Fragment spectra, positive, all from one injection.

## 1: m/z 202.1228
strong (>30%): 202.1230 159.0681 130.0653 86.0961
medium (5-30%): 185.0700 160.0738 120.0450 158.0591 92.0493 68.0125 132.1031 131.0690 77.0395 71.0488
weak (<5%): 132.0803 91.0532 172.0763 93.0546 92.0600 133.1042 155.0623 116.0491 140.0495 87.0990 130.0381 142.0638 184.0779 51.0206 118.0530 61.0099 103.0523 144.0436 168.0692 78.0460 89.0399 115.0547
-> C13H16NO+; most likely C13H15NO as [M+H]+. No structure assigned. Likely class: Quinolines and derivatives. (p = 0.99). Retention 580 s.
Ranked candidates for C13H15NO [M+H]+: 38% 2-butyl-1H-quinolin-4-one, CCCCc1cc(=O)c2ccccc2[nH]1; 16% 2-(2-methylpropyl)-1H-quinolin-4-one, CC(C)Cc1cc(=O)c2ccccc2[nH]1; 46% not listed
Fragment ions: 202.1230 C13H16NO+ (precursor); 172.0763 C11H10NO+; 159.0681 C10H9NO+•; 132.0803 C9H10N+; 130.0653 C9H8N+; 120.0450 C7H6NO+; 92.0493 C6H6N+; 86.0961 C5H12N+; 77.0395 C6H5+; 71.0488 C4H7O+; 68.0125 C3H2NO+

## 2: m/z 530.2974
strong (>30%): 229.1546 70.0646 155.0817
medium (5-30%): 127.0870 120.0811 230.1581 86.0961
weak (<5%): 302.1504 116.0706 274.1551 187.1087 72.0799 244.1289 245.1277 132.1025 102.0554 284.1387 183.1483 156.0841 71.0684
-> C27H40N5O6+; most likely C27H39N5O6 as [M+H]+. No structure assigned. Likely class: Polypeptides. (p = 0.98). Retention 568 s.
Ranked candidates for C27H39N5O6 [M+H]+: 49% CCC(C)C(NC(=O)C1CCCN1C(=O)C(Cc1ccccc1)NC(=O)C1CCCN1C(=O)CN)C(=O)O; 21% CC(C)CC(NC(=O)C1CCCN1C(=O)C(Cc1ccccc1)NC(=O)C1CCCN1C(=O)CN)C(=O)O; 30% not listed
Fragment ions: 302.1504 C16H20N3O3+; 229.1546 C11H21N2O3+; 155.0817 C7H11N2O2+; 127.0870 C6H11N2O+; 120.0811 C8H10N+; 86.0961 C5H12N+; 70.0646 C4H8N+

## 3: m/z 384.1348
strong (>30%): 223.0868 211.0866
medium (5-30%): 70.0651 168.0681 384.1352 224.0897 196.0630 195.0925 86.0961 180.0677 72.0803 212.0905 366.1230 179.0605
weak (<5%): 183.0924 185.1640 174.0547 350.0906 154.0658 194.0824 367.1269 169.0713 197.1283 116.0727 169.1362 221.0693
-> C23H18N3O3+; most likely C23H17N3O3 as [M+H]+. No structure assigned. (p = 0.92). Retention 579 s.
Fragment ions: 384.1352 C23H18N3O3+ (precursor); 366.1230 C23H16N3O2+; 223.0868 C14H11N2O+; 211.0866 C13H11N2O+; 196.0630 C12H8N2O+•; 195.0925 C13H11N2+; 183.0924 C12H11N2+; 179.0605 C12H7N2+; 174.0547 C10H8NO2+; 168.0681 C11H8N2+•; 70.0651 C4H8N+

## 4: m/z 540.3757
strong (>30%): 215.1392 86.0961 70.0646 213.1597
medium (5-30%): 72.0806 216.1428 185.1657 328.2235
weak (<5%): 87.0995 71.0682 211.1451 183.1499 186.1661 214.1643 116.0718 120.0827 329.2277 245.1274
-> C27H50N5O6+; most likely C27H49N5O6 as [M+H]+. No structure assigned. Likely class: Polypeptides. (p = 0.96). Retention 575 s.
Fragment ions: 328.2235 C16H30N3O4+; 215.1392 C10H19N2O3+; 213.1597 C11H21N2O2+; 185.1657 C10H21N2O+; 86.0961 C5H12N+; 72.0806 C4H10N+; 70.0646 C4H8N+

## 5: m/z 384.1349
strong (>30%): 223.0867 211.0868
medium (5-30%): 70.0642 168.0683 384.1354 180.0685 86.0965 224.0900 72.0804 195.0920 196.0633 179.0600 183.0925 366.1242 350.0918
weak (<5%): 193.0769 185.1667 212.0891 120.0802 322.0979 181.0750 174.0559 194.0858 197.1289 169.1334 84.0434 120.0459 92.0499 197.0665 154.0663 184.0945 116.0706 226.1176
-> C23H18N3O3+; most likely C23H17N3O3 as [M+H]+. No structure assigned. (p = 0.92). Retention 579 s.
Fragment ions: 384.1354 C23H18N3O3+ (precursor); 366.1242 C23H16N3O2+; 350.0918 C22H12N3O2+; 322.0979 C21H12N3O+; 223.0867 C14H11N2O+; 211.0868 C13H11N2O+; 196.0633 C12H8N2O+•; 195.0920 C13H11N2+; 193.0769 C13H9N2+; 183.0925 C12H11N2+; 180.0685 C12H8N2+•; 179.0600 C12H7N2+; 168.0683 C11H8N2+•; 120.0802 C8H10N+

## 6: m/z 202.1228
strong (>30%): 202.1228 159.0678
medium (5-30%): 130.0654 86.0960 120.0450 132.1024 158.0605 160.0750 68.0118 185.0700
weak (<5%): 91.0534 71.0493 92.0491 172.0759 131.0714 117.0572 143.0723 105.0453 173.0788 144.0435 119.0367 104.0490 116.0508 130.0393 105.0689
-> C13H16NO+; most likely C13H15NO as [M+H]+. No structure assigned. Likely class: Quinolines and derivatives. (p = 0.99). Retention 581 s.
Ranked candidates for C13H15NO [M+H]+: 38% 2-butyl-1H-quinolin-4-one, CCCCc1cc(=O)c2ccccc2[nH]1; 16% 2-(2-methylpropyl)-1H-quinolin-4-one, CC(C)Cc1cc(=O)c2ccccc2[nH]1; 46% not listed
Fragment ions: 202.1228 C13H16NO+ (precursor); 172.0759 C11H10NO+; 160.0750 C10H10NO+; 159.0678 C10H9NO+•; 158.0605 C10H8NO+; 130.0654 C9H8N+; 120.0450 C7H6NO+; 92.0491 C6H6N+; 91.0534 C7H7+; 86.0960 C5H12N+; 71.0493 C4H7O+

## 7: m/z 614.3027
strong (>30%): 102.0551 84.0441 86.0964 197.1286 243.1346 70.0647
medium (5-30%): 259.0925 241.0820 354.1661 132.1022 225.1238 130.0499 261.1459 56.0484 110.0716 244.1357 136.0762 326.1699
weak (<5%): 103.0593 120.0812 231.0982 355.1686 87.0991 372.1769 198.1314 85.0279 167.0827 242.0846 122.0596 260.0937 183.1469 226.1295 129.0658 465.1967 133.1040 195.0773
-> C27H44N5O11+; most likely C27H43N5O11 as [M+H]+. No structure assigned. Likely class: Polypeptides. (p = 0.94). Retention 560 s.
Ranked candidates for C27H43N5O11 [M+H]+: 11% CC(C)CC(NC(=O)C(CCC(=O)O)NC(=O)C(CCC(=O)O)NC(=O)C(CC(C)C)NC(=O)C1CCC(=O)N1)C(=O)O (in silico); 5% CCC(C)C(NC(=O)C(CCC(=O)O)NC(=O)C(CCC(=O)O)NC(=O)C(NC(=O)C1CCC(=O)N1)C(C)CC)C(=O)O (in silico); 84% not listed
Fragment ions: 372.1769 C16H26N3O7+; 354.1661 C16H24N3O6+; 259.0925 C10H15N2O6+; 243.1346 C11H19N2O4+; 241.0820 C10H13N2O5+; 231.0982 C9H15N2O5+; 225.1238 C11H17N2O3+; 197.1286 C10H17N2O2+; 136.0762 C8H10NO+; 132.1022 C6H14NO2+; 130.0499 C5H8NO3+; 120.0812 C8H10N+; 110.0716 C5H8N3+; 102.0551 C4H8NO2+; 86.0964 C5H12N+; 84.0441 C4H6NO+; 70.0647 C4H8N+

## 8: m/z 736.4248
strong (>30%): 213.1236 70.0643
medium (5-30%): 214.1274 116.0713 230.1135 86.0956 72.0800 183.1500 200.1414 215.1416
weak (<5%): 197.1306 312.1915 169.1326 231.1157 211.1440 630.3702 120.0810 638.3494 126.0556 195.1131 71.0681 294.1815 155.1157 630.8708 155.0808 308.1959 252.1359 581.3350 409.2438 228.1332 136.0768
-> Unknown. Retention 577 s.

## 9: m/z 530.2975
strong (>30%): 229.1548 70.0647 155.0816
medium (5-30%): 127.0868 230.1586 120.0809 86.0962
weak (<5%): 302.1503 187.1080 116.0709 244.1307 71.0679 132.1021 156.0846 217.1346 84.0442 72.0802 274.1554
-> C27H40N5O6+; most likely C27H39N5O6 as [M+H]+. No structure assigned. (p = 0.99). Retention 568 s.
Ranked candidates for C27H39N5O6 [M+H]+: 49% CCC(C)C(NC(=O)C1CCCN1C(=O)C(Cc1ccccc1)NC(=O)C1CCCN1C(=O)CN)C(=O)O; 21% CC(C)CC(NC(=O)C1CCCN1C(=O)C(Cc1ccccc1)NC(=O)C1CCCN1C(=O)CN)C(=O)O; 30% not listed
Fragment ions: 302.1503 C16H20N3O3+; 229.1548 C11H21N2O3+; 187.1080 C8H15N2O3+; 155.0816 C7H11N2O2+; 127.0868 C6H11N2O+; 120.0809 C8H10N+; 116.0709 C5H10NO2+; 86.0962 C5H12N+; 70.0647 C4H8N+

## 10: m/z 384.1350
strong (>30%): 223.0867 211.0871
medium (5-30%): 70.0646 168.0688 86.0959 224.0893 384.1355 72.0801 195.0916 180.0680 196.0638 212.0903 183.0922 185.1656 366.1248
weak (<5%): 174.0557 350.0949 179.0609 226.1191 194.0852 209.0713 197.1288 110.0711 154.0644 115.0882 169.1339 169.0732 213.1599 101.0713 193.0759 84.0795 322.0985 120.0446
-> C23H18N3O3+; most likely C23H17N3O3 as [M+H]+. No structure assigned. (p = 0.92). Retention 579 s.
Fragment ions: 384.1355 C23H18N3O3+ (precursor); 366.1248 C23H16N3O2+; 223.0867 C14H11N2O+; 211.0871 C13H11N2O+; 195.0916 C13H11N2+; 183.0922 C12H11N2+; 180.0680 C12H8N2+•; 179.0609 C12H7N2+; 174.0557 C10H8NO2+; 168.0688 C11H8N2+•; 70.0646 C4H8N+

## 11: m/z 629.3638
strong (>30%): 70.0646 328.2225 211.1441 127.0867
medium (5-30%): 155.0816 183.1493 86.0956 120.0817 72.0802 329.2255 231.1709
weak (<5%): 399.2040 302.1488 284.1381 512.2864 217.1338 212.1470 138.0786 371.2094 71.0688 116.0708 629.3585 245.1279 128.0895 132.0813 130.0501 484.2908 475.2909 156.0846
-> C32H49N6O7+; most likely C32H48N6O7 as [M+H]+. No structure assigned. Likely class: Polypeptides. (p = 0.97). Retention 582 s.
Ranked candidates for C32H48N6O7 [M+H]+: 44% CCC(C)C(NC(=O)C1CCCN1C(=O)C(Cc1ccccc1)NC(=O)C1CCCN1C(=O)CN)C(=O)NC(C(=O)O)C(C)C; 7% CC(C)CC(NC(=O)C1CCCN1C(=O)C(Cc1ccccc1)NC(=O)C1CCCN1C(=O)CN)C(=O)NC(C(=O)O)C(C)C (in silico); 49% not listed
Fragment ions: 399.2040 C21H27N4O4+; 328.2225 C16H30N3O4+; 231.1709 C11H23N2O3+; 211.1441 C11H19N2O2+; 183.1493 C10H19N2O+; 155.0816 C7H11N2O2+; 127.0867 C6H11N2O+; 120.0817 C8H10N+; 86.0956 C5H12N+; 72.0802 C4H10N+; 70.0646 C4H8N+

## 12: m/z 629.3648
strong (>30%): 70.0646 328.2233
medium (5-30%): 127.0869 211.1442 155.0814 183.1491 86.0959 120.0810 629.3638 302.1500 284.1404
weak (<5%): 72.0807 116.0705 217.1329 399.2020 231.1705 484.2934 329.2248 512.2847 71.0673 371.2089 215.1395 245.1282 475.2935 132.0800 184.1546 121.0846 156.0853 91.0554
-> C32H49N6O7+; most likely C32H48N6O7 as [M+H]+. No structure assigned. Likely class: Polypeptides. (p = 0.97). Retention 582 s.
Ranked candidates for C32H48N6O7 [M+H]+: 44% CCC(C)C(NC(=O)C1CCCN1C(=O)C(Cc1ccccc1)NC(=O)C1CCCN1C(=O)CN)C(=O)NC(C(=O)O)C(C)C; 7% CC(C)CC(NC(=O)C1CCCN1C(=O)C(Cc1ccccc1)NC(=O)C1CCCN1C(=O)CN)C(=O)NC(C(=O)O)C(C)C (in silico); 49% not listed
Fragment ions: 629.3638 C32H49N6O7+ (precursor); 328.2233 C16H30N3O4+; 302.1500 C16H20N3O3+; 284.1404 C16H18N3O2+; 217.1329 C13H17N2O+; 211.1442 C11H19N2O2+; 183.1491 C10H19N2O+; 155.0814 C7H11N2O2+; 127.0869 C6H11N2O+; 120.0810 C8H10N+; 116.0705 C5H10NO2+; 86.0959 C5H12N+; 72.0807 C4H10N+; 70.0646 C4H8N+

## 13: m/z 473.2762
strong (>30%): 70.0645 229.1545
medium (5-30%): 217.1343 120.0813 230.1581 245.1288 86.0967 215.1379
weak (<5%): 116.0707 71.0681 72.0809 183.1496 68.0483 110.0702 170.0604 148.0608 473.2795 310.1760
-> Ion formula C25H37N4O5+; adduct and structure open. Likely class: Polypeptides. (p = 0.94). Retention 568 s.
Fragment ions: 473.2795 C25H37N4O5+ (precursor); 245.1288 C14H17N2O2+; 229.1545 C11H21N2O3+; 217.1343 C13H17N2O+; 120.0813 C8H10N+; 116.0707 C5H10NO2+; 86.0967 C5H12N+; 70.0645 C4H8N+

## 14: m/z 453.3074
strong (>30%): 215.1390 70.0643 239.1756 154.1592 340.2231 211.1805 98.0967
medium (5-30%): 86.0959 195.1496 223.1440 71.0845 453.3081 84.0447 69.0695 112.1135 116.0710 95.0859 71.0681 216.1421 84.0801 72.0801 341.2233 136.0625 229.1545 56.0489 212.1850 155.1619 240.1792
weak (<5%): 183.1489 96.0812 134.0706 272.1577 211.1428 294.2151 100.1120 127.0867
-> C23H41N4O5+; most likely C23H40N4O5 as [M+H]+. No structure assigned. (p = 0.94). Retention 564 s.
Fragment ions: 453.3081 C23H41N4O5+ (precursor); 341.2233 C21H29N2O2+; 340.2231 C17H30N3O4+; 239.1756 C13H23N2O2+; 229.1545 C11H21N2O3+; 223.1440 C12H19N2O2+; 215.1390 C10H19N2O3+; 211.1805 C12H23N2O+; 195.1496 C11H19N2O+; 183.1489 C10H19N2O+; 154.1592 C10H20N+; 134.0706 C7H8N3+; 116.0710 C5H10NO2+; 98.0967 C6H12N+; 96.0812 C6H10N+; 95.0859 C7H11+; 86.0959 C5H12N+; 84.0801 C5H10N+; 84.0447 C4H6NO+; 72.0801 C4H10N+; 70.0643 C4H8N+; 69.0695 C5H9+; 56.0489 C3H6N+

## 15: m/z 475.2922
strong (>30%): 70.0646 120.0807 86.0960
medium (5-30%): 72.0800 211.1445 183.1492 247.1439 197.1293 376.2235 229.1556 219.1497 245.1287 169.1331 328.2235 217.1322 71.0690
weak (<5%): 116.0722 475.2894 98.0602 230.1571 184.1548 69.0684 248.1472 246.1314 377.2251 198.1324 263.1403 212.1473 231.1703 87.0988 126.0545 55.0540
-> C25H39N4O5+; most likely C25H38N4O5 as [M+H]+. No structure assigned. (p = 0.97). Retention 557 s.
Ranked candidates for C25H38N4O5 [M+H]+: 8% CCC(C)C(NC(=O)C1CCCN1C(=O)C(N)Cc1ccccc1)C(=O)NC(C(=O)O)C(C)C; 7% CC(C)CC(NC(=O)C1CCCN1C(=O)C(N)Cc1ccccc1)C(=O)NC(C(=O)O)C(C)C (in silico); 85% not listed
Fragment ions: 475.2894 C25H39N4O5+ (precursor); 376.2235 C20H30N3O4+; 328.2235 C16H30N3O4+; 247.1439 C14H19N2O2+; 245.1287 C14H17N2O2+; 229.1556 C11H21N2O3+; 219.1497 C13H19N2O+; 211.1445 C11H19N2O2+; 197.1293 C10H17N2O2+; 183.1492 C10H19N2O+; 169.1331 C9H17N2O+; 120.0807 C8H10N+; 86.0960 C5H12N+; 72.0800 C4H10N+; 70.0646 C4H8N+

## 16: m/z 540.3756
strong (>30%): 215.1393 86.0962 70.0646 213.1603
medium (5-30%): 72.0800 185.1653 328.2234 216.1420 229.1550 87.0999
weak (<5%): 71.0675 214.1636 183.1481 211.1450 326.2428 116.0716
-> C27H50N5O6+; most likely C27H49N5O6 as [M+H]+. No structure assigned. Likely class: Polypeptides. (p = 0.97). Retention 576 s.
Fragment ions: 328.2234 C16H30N3O4+; 229.1550 C11H21N2O3+; 215.1393 C10H19N2O3+; 213.1603 C11H21N2O2+; 185.1653 C10H21N2O+; 86.0962 C5H12N+; 72.0800 C4H10N+; 70.0646 C4H8N+

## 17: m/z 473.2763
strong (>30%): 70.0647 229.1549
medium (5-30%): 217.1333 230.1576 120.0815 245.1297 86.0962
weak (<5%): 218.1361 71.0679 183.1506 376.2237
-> Ion formula C25H37N4O5+; adduct and structure open. (p = 0.94). Retention 569 s.
Fragment ions: 229.1549 C11H21N2O3+; 217.1333 C13H17N2O+; 120.0815 C8H10N+; 86.0962 C5H12N+; 70.0647 C4H8N+

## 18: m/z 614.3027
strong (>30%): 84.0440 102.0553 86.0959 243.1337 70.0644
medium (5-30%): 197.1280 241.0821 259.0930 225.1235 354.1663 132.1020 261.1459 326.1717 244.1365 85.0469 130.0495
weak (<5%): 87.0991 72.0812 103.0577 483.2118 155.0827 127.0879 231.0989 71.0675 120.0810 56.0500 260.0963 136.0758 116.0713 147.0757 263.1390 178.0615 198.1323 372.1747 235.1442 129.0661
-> C27H44N5O11+; most likely C27H43N5O11 as [M+H]+. No structure assigned. Likely class: Polypeptides. (p = 0.93). Retention 560 s.
Ranked candidates for C27H43N5O11 [M+H]+: 11% CC(C)CC(NC(=O)C(CCC(=O)O)NC(=O)C(CCC(=O)O)NC(=O)C(CC(C)C)NC(=O)C1CCC(=O)N1)C(=O)O (in silico); 5% CCC(C)C(NC(=O)C(CCC(=O)O)NC(=O)C(CCC(=O)O)NC(=O)C(NC(=O)C1CCC(=O)N1)C(C)CC)C(=O)O (in silico); 84% not listed
Fragment ions: 354.1663 C16H24N3O6+; 326.1717 C15H24N3O5+; 259.0930 C10H15N2O6+; 243.1337 C11H19N2O4+; 241.0821 C10H13N2O5+; 225.1235 C11H17N2O3+; 197.1280 C10H17N2O2+; 132.1020 C6H14NO2+; 130.0495 C5H8NO3+; 102.0553 C4H8NO2+; 86.0959 C5H12N+; 84.0440 C4H6NO+; 72.0812 C4H10N+; 70.0644 C4H8N+

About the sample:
Organism: Pseudomonas aeruginosa
MS platform: timsTOF Pro
Study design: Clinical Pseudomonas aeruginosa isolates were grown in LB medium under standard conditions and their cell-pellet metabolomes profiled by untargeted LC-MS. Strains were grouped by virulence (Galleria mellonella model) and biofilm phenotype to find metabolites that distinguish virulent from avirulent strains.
Sample: medium: LB medium; extract: methanol; strain: isolate ESP046; method: reversed-phase C18 LC-MS, ESI positive, timsTOF Pro; time: grown to OD600 about 2; material: bacterial cell pellet
Dataset: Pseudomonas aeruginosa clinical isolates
Tags: Pseudomonas aeruginosa
